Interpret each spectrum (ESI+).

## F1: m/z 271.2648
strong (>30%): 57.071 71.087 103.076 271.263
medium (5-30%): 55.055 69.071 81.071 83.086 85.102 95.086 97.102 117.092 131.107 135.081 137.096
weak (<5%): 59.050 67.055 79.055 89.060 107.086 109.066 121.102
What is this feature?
Ion C17H35O2+, likely [M+H]+ of C17H34O2; structure open. Likely class: Fatty Acyls. Retention 3934 s.
Chance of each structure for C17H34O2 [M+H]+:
- Methyl hexadecanoate, CCCCCCCCCCCCCCCC(=O)OC (0.37)
- not listed (0.63)
Peaks:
- 55.055 C4H7+
- 57.071 C4H9+
- 59.050 C3H7O+
- 67.055 C5H7+
- 69.071 C5H9+
- 71.087 C5H11+
- 79.055 C6H7+
- 81.071 C6H9+
- 83.086 C6H11+
- 85.102 C6H13+
- 95.086 C7H11+
- 97.102 C7H13+
- 103.076 C5H11O2+
- 107.086 C8H11+
- 117.092 C6H13O2+
- 121.102 C9H13+
- 131.107 C7H15O2+
- 271.263 precursor

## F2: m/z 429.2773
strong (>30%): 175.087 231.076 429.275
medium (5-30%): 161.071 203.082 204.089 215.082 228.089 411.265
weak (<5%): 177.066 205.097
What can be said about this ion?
No confident match or formula. Retention 3959 s.

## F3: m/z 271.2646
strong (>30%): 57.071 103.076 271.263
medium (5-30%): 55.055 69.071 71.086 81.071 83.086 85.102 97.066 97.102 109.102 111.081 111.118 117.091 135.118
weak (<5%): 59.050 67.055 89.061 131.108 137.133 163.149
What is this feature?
Ion C17H35O2+, likely [M+H]+ of C17H34O2; structure open. Likely class: Fatty Acyls. Retention 3962 s.
Chance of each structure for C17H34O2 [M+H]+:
- Methyl hexadecanoate, CCCCCCCCCCCCCCCC(=O)OC (0.38)
- not listed (0.62)
Peaks:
- 55.055 C4H7+
- 57.071 C4H9+
- 59.050 C3H7O+
- 67.055 C5H7+
- 69.071 C5H9+
- 71.086 C5H11+
- 81.071 C6H9+
- 83.086 C6H11+
- 85.102 C6H13+
- 97.066 C6H9O+
- 97.102 C7H13+
- 103.076 C5H11O2+
- 109.102 C8H13+
- 111.081 C7H11O+
- 111.118 C8H15+
- 117.091 C6H13O2+
- 131.108 C7H15O2+
- 135.118 C10H15+
- 137.133 C10H17+
- 271.263 precursor

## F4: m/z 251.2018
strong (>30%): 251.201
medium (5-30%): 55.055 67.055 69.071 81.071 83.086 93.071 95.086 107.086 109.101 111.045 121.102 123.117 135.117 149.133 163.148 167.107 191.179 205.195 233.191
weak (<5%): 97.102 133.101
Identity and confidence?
Ion C16H27O2+, likely [M+H]+ of C16H26O2; structure open. Retention 3964 s.
Peaks:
- 55.055 C4H7+
- 67.055 C5H7+
- 69.071 C5H9+
- 81.071 C6H9+
- 83.086 C6H11+
- 93.071 C7H9+
- 95.086 C7H11+
- 97.102 C7H13+
- 107.086 C8H11+
- 109.101 C8H13+
- 111.045 C6H7O2+
- 121.102 C9H13+
- 123.117 C9H15+
- 133.101 C10H13+
- 135.117 C10H15+
- 149.133 C11H17+
- 163.148 C12H19+ (loss of C4H8O2)
- 233.191 C16H25O+ (loss of H2O)
- 251.201 precursor

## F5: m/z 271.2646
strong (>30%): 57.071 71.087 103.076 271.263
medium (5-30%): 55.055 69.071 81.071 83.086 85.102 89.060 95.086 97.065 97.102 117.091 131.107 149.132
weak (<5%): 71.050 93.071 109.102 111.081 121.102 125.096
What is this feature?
Ion C17H35O2+, likely [M+H]+ of C17H34O2; structure open. Likely class: Fatty Acyls. Retention 3964 s.
Chance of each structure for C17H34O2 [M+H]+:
- Methyl hexadecanoate, CCCCCCCCCCCCCCCC(=O)OC (0.38)
- not listed (0.62)
Peaks:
- 55.055 C4H7+
- 57.071 C4H9+
- 69.071 C5H9+
- 71.050 C4H7O+
- 71.087 C5H11+
- 81.071 C6H9+
- 83.086 C6H11+
- 85.102 C6H13+
- 93.071 C7H9+
- 95.086 C7H11+
- 97.065 C6H9O+
- 97.102 C7H13+
- 103.076 C5H11O2+
- 109.102 C8H13+
- 111.081 C7H11O+
- 117.091 C6H13O2+
- 121.102 C9H13+
- 125.096 C8H13O+
- 131.107 C7H15O2+
- 149.132 C11H17+
- 271.263 precursor

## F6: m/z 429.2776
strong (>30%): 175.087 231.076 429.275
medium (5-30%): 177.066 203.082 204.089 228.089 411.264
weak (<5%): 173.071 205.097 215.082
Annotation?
No annotation. Retention 3935 s.

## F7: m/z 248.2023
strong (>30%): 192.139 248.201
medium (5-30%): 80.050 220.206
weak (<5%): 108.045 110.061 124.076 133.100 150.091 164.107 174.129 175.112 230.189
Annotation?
Composition C16H26NO+; not identified further. Retention 3963 s.
Peaks:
- 80.050 C5H6N+
- 108.045 C6H6NO+
- 124.076 C7H10NO+
- 150.091 C9H12NO+ (loss of C7H14)
- 164.107 C10H14NO+ (loss of C6H12)
- 192.139 C12H18NO+ (loss of C4H8)
- 248.201 precursor

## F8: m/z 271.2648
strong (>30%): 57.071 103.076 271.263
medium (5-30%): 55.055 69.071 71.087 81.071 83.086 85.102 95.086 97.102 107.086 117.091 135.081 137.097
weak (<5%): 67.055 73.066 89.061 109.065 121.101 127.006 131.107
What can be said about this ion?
Ion C17H35O2+, likely [M+H]+ of C17H34O2; structure open. Likely class: Fatty Acyls. Retention 3933 s.
Chance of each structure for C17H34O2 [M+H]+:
- Methyl hexadecanoate, CCCCCCCCCCCCCCCC(=O)OC (0.37)
- not listed (0.63)
Peaks:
- 55.055 C4H7+
- 57.071 C4H9+
- 67.055 C5H7+
- 69.071 C5H9+
- 71.087 C5H11+
- 73.066 C4H9O+
- 81.071 C6H9+
- 83.086 C6H11+
- 85.102 C6H13+
- 95.086 C7H11+
- 97.102 C7H13+
- 103.076 C5H11O2+
- 107.086 C8H11+
- 117.091 C6H13O2+
- 121.101 C9H13+
- 131.107 C7H15O2+
- 271.263 precursor

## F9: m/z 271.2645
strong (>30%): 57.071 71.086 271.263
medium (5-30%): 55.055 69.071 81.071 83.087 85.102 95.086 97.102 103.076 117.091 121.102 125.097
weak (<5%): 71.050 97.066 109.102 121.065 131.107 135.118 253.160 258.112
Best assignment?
Ion C17H35O2+, likely [M+H]+ of C17H34O2; structure open. Likely class: Fatty Acyls. Retention 3955 s.
Chance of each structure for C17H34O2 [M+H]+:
- Methyl hexadecanoate, CCCCCCCCCCCCCCCC(=O)OC (0.37)
- not listed (0.63)
Peaks:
- 55.055 C4H7+
- 57.071 C4H9+
- 69.071 C5H9+
- 71.050 C4H7O+
- 71.086 C5H11+
- 81.071 C6H9+
- 83.087 C6H11+
- 85.102 C6H13+
- 95.086 C7H11+
- 97.066 C6H9O+
- 97.102 C7H13+
- 103.076 C5H11O2+
- 109.102 C8H13+
- 117.091 C6H13O2+
- 121.102 C9H13+
- 125.097 C8H13O+
- 131.107 C7H15O2+
- 135.118 C10H15+
- 271.263 precursor

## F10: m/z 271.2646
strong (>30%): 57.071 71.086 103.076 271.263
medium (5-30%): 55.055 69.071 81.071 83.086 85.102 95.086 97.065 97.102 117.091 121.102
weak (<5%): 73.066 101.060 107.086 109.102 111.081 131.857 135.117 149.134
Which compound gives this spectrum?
Ion C17H35O2+, likely [M+H]+ of C17H34O2; structure open. Likely class: Fatty Acyls. Retention 3959 s.
Chance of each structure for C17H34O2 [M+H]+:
- Methyl hexadecanoate, CCCCCCCCCCCCCCCC(=O)OC (0.38)
- not listed (0.62)
Peaks:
- 55.055 C4H7+
- 57.071 C4H9+
- 69.071 C5H9+
- 71.086 C5H11+
- 73.066 C4H9O+
- 81.071 C6H9+
- 83.086 C6H11+
- 85.102 C6H13+
- 95.086 C7H11+
- 97.065 C6H9O+
- 97.102 C7H13+
- 101.060 C5H9O2+
- 103.076 C5H11O2+
- 107.086 C8H11+
- 109.102 C8H13+
- 111.081 C7H11O+
- 117.091 C6H13O2+
- 121.102 C9H13+
- 135.117 C10H15+
- 149.134 C11H17+
- 271.263 precursor

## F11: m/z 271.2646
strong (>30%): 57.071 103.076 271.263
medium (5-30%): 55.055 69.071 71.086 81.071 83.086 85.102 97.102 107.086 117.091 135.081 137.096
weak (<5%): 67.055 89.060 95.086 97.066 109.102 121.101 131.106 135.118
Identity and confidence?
Ion C17H35O2+, likely [M+H]+ of C17H34O2; structure open. Likely class: Fatty Acyls. Retention 3939 s.
Chance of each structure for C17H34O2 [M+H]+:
- Methyl hexadecanoate, CCCCCCCCCCCCCCCC(=O)OC (0.38)
- not listed (0.62)
Peaks:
- 55.055 C4H7+
- 57.071 C4H9+
- 67.055 C5H7+
- 69.071 C5H9+
- 71.086 C5H11+
- 81.071 C6H9+
- 83.086 C6H11+
- 85.102 C6H13+
- 95.086 C7H11+
- 97.066 C6H9O+
- 97.102 C7H13+
- 103.076 C5H11O2+
- 107.086 C8H11+
- 109.102 C8H13+
- 117.091 C6H13O2+
- 121.101 C9H13+
- 135.118 C10H15+
- 271.263 precursor

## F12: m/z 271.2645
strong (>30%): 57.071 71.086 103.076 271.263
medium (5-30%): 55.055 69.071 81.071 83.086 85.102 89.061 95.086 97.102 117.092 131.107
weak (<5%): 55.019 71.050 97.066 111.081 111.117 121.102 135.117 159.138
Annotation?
Ion C17H35O2+, likely [M+H]+ of C17H34O2; structure open. Likely class: Fatty Acyls. Retention 3945 s.
Chance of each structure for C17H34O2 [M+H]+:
- Methyl hexadecanoate, CCCCCCCCCCCCCCCC(=O)OC (0.38)
- not listed (0.62)
Peaks:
- 55.019 C3H3O+
- 55.055 C4H7+
- 57.071 C4H9+
- 69.071 C5H9+
- 71.050 C4H7O+
- 71.086 C5H11+
- 81.071 C6H9+
- 83.086 C6H11+
- 85.102 C6H13+
- 95.086 C7H11+
- 97.066 C6H9O+
- 97.102 C7H13+
- 103.076 C5H11O2+
- 111.081 C7H11O+
- 111.117 C8H15+
- 117.092 C6H13O2+
- 121.102 C9H13+
- 131.107 C7H15O2+
- 135.117 C10H15+
- 159.138 C9H19O2+
- 271.263 precursor

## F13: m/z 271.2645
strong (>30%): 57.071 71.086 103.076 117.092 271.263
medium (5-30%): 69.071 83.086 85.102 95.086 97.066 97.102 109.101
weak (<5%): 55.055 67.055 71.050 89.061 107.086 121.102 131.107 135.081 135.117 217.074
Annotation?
Ion C17H35O2+, likely [M+H]+ of C17H34O2; structure open. Likely class: Fatty Acyls. Retention 3943 s.
Chance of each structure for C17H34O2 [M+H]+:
- Methyl hexadecanoate, CCCCCCCCCCCCCCCC(=O)OC (0.37)
- not listed (0.63)
Peaks:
- 55.055 C4H7+
- 57.071 C4H9+
- 67.055 C5H7+
- 69.071 C5H9+
- 71.050 C4H7O+
- 71.086 C5H11+
- 83.086 C6H11+
- 85.102 C6H13+
- 95.086 C7H11+
- 97.066 C6H9O+
- 97.102 C7H13+
- 103.076 C5H11O2+
- 107.086 C8H11+
- 109.101 C8H13+
- 117.092 C6H13O2+
- 121.102 C9H13+
- 131.107 C7H15O2+
- 135.117 C10H15+
- 271.263 precursor

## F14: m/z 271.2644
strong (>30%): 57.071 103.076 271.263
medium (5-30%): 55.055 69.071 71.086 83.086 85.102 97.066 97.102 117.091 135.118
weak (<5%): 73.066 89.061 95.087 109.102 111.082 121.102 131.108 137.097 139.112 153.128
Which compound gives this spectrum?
Ion C17H35O2+, likely [M+H]+ of C17H34O2; structure open. Likely class: Fatty Acyls. Retention 3942 s.
Chance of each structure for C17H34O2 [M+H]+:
- Methyl hexadecanoate, CCCCCCCCCCCCCCCC(=O)OC (0.38)
- not listed (0.62)
Peaks:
- 55.055 C4H7+
- 57.071 C4H9+
- 69.071 C5H9+
- 71.086 C5H11+
- 73.066 C4H9O+
- 83.086 C6H11+
- 85.102 C6H13+
- 95.087 C7H11+
- 97.066 C6H9O+
- 97.102 C7H13+
- 103.076 C5H11O2+
- 109.102 C8H13+
- 111.082 C7H11O+
- 117.091 C6H13O2+
- 121.102 C9H13+
- 131.108 C7H15O2+
- 135.118 C10H15+
- 139.112 C9H15O+
- 271.263 precursor

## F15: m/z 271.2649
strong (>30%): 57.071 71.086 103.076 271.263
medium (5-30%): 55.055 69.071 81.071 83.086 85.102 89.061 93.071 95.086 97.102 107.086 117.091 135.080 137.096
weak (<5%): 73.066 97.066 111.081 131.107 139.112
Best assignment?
Ion C17H35O2+, likely [M+H]+ of C17H34O2; structure open. Likely class: Fatty Acyls. Retention 3931 s.
Chance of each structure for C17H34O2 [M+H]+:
- Methyl hexadecanoate, CCCCCCCCCCCCCCCC(=O)OC (0.37)
- not listed (0.63)
Peaks:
- 55.055 C4H7+
- 57.071 C4H9+
- 69.071 C5H9+
- 71.086 C5H11+
- 73.066 C4H9O+
- 81.071 C6H9+
- 83.086 C6H11+
- 85.102 C6H13+
- 93.071 C7H9+
- 95.086 C7H11+
- 97.066 C6H9O+
- 97.102 C7H13+
- 103.076 C5H11O2+
- 107.086 C8H11+
- 111.081 C7H11O+
- 117.091 C6H13O2+
- 131.107 C7H15O2+
- 139.112 C9H15O+
- 271.263 precursor

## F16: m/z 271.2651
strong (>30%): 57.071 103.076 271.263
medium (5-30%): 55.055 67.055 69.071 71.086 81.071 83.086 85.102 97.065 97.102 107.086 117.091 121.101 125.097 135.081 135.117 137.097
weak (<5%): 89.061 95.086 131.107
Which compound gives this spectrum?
Ion C17H35O2+, likely [M+H]+ of C17H34O2; structure open. Likely class: Fatty Acyls. Retention 3928 s.
Chance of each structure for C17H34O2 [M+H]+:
- Methyl hexadecanoate, CCCCCCCCCCCCCCCC(=O)OC (0.38)
- not listed (0.62)
Peaks:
- 55.055 C4H7+
- 57.071 C4H9+
- 67.055 C5H7+
- 69.071 C5H9+
- 71.086 C5H11+
- 81.071 C6H9+
- 83.086 C6H11+
- 85.102 C6H13+
- 95.086 C7H11+
- 97.065 C6H9O+
- 97.102 C7H13+
- 103.076 C5H11O2+
- 107.086 C8H11+
- 117.091 C6H13O2+
- 121.101 C9H13+
- 125.097 C8H13O+
- 131.107 C7H15O2+
- 135.117 C10H15+
- 271.263 precursor

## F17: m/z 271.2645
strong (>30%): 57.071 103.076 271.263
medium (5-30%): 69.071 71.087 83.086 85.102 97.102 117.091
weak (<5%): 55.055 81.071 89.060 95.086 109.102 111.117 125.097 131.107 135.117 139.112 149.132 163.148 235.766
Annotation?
Ion C17H35O2+, likely [M+H]+ of C17H34O2; structure open. Likely class: Fatty Acyls. Retention 3951 s.
Chance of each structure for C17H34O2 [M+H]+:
- Methyl hexadecanoate, CCCCCCCCCCCCCCCC(=O)OC (0.38)
- not listed (0.62)
Peaks:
- 55.055 C4H7+
- 57.071 C4H9+
- 69.071 C5H9+
- 71.087 C5H11+
- 81.071 C6H9+
- 83.086 C6H11+
- 85.102 C6H13+
- 95.086 C7H11+
- 97.102 C7H13+
- 103.076 C5H11O2+
- 109.102 C8H13+
- 111.117 C8H15+
- 117.091 C6H13O2+
- 125.097 C8H13O+
- 131.107 C7H15O2+
- 135.117 C10H15+
- 139.112 C9H15O+
- 149.132 C11H17+
- 271.263 precursor

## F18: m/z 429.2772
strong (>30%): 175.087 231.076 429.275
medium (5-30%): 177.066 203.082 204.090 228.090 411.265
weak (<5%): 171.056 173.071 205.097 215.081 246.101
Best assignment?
Unknown. Retention 3940 s.

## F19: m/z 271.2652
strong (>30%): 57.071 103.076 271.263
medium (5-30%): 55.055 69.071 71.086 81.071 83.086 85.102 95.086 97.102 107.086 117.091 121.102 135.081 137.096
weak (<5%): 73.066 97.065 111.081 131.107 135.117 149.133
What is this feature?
Ion C17H35O2+, likely [M+H]+ of C17H34O2; structure open. Likely class: Fatty Acyls. Retention 3925 s.
Chance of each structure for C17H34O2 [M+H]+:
- Methyl hexadecanoate, CCCCCCCCCCCCCCCC(=O)OC (0.37)
- not listed (0.63)
Peaks:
- 55.055 C4H7+
- 57.071 C4H9+
- 69.071 C5H9+
- 71.086 C5H11+
- 73.066 C4H9O+
- 81.071 C6H9+
- 83.086 C6H11+
- 85.102 C6H13+
- 95.086 C7H11+
- 97.065 C6H9O+
- 97.102 C7H13+
- 103.076 C5H11O2+
- 107.086 C8H11+
- 111.081 C7H11O+
- 117.091 C6H13O2+
- 121.102 C9H13+
- 131.107 C7H15O2+
- 135.117 C10H15+
- 149.133 C11H17+
- 271.263 precursor

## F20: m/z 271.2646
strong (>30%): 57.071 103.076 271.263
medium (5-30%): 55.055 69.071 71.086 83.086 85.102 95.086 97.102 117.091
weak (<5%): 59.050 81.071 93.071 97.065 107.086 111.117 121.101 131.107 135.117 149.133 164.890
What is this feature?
Ion C17H35O2+, likely [M+H]+ of C17H34O2; structure open. Likely class: Fatty Acyls. Retention 3956 s.
Chance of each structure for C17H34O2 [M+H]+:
- Methyl hexadecanoate, CCCCCCCCCCCCCCCC(=O)OC (0.38)
- not listed (0.62)
Peaks:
- 55.055 C4H7+
- 57.071 C4H9+
- 59.050 C3H7O+
- 69.071 C5H9+
- 71.086 C5H11+
- 81.071 C6H9+
- 83.086 C6H11+
- 85.102 C6H13+
- 93.071 C7H9+
- 95.086 C7H11+
- 97.065 C6H9O+
- 97.102 C7H13+
- 103.076 C5H11O2+
- 107.086 C8H11+
- 111.117 C8H15+
- 117.091 C6H13O2+
- 121.101 C9H13+
- 131.107 C7H15O2+
- 135.117 C10H15+
- 149.133 C11H17+
- 271.263 precursor

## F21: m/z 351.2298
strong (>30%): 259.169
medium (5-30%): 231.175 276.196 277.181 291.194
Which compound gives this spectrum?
No confident match or formula. Retention 3935 s.

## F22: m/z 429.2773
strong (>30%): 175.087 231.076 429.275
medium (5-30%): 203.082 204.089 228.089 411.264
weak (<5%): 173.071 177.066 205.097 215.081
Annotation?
Unknown. Retention 3946 s.

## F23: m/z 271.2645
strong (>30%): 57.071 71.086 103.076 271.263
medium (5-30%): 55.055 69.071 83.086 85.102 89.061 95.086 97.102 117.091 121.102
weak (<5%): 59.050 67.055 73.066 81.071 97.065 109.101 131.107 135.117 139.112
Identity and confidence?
Ion C17H35O2+, likely [M+H]+ of C17H34O2; structure open. Likely class: Fatty Acyls. Retention 3946 s.
Chance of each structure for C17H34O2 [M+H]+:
- Methyl hexadecanoate, CCCCCCCCCCCCCCCC(=O)OC (0.38)
- not listed (0.62)
Peaks:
- 55.055 C4H7+
- 57.071 C4H9+
- 59.050 C3H7O+
- 67.055 C5H7+
- 69.071 C5H9+
- 71.086 C5H11+
- 73.066 C4H9O+
- 81.071 C6H9+
- 83.086 C6H11+
- 85.102 C6H13+
- 95.086 C7H11+
- 97.065 C6H9O+
- 97.102 C7H13+
- 103.076 C5H11O2+
- 109.101 C8H13+
- 117.091 C6H13O2+
- 121.102 C9H13+
- 131.107 C7H15O2+
- 135.117 C10H15+
- 139.112 C9H15O+
- 271.263 precursor

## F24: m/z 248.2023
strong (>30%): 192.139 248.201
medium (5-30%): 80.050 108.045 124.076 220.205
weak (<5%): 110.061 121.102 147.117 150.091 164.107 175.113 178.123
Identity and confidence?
Composition C16H26NO+; not identified further. Retention 3947 s.
Peaks:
- 80.050 C5H6N+
- 108.045 C6H6NO+
- 110.061 C6H8NO+
- 124.076 C7H10NO+
- 150.091 C9H12NO+ (loss of C7H14)
- 175.113 C12H15O+ (loss of C4H11N)
- 192.139 C12H18NO+ (loss of C4H8)
- 248.201 precursor

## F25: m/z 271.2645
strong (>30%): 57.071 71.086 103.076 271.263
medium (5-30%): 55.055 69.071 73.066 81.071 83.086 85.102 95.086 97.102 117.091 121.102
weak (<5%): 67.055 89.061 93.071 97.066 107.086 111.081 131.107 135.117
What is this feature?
Ion C17H35O2+, likely [M+H]+ of C17H34O2; structure open. Likely class: Fatty Acyls. Retention 3949 s.
Chance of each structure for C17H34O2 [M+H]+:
- Methyl hexadecanoate, CCCCCCCCCCCCCCCC(=O)OC (0.38)
- not listed (0.62)
Peaks:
- 55.055 C4H7+
- 57.071 C4H9+
- 67.055 C5H7+
- 69.071 C5H9+
- 71.086 C5H11+
- 73.066 C4H9O+
- 81.071 C6H9+
- 83.086 C6H11+
- 85.102 C6H13+
- 93.071 C7H9+
- 95.086 C7H11+
- 97.066 C6H9O+
- 97.102 C7H13+
- 103.076 C5H11O2+
- 107.086 C8H11+
- 111.081 C7H11O+
- 117.091 C6H13O2+
- 121.102 C9H13+
- 131.107 C7H15O2+
- 135.117 C10H15+
- 271.263 precursor

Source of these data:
Organism or sample type: Streptomyces coelicolor
Instrument: Diones UltiMate 3000
Study design: UPLC-MS/MS of crude extracts from Streptomyces coelicolor strains, apparently including mutants named actAB, soxR and 511, 145.
Preparation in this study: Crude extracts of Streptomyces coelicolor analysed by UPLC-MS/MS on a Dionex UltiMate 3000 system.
Title: Streptomyces data August 2019
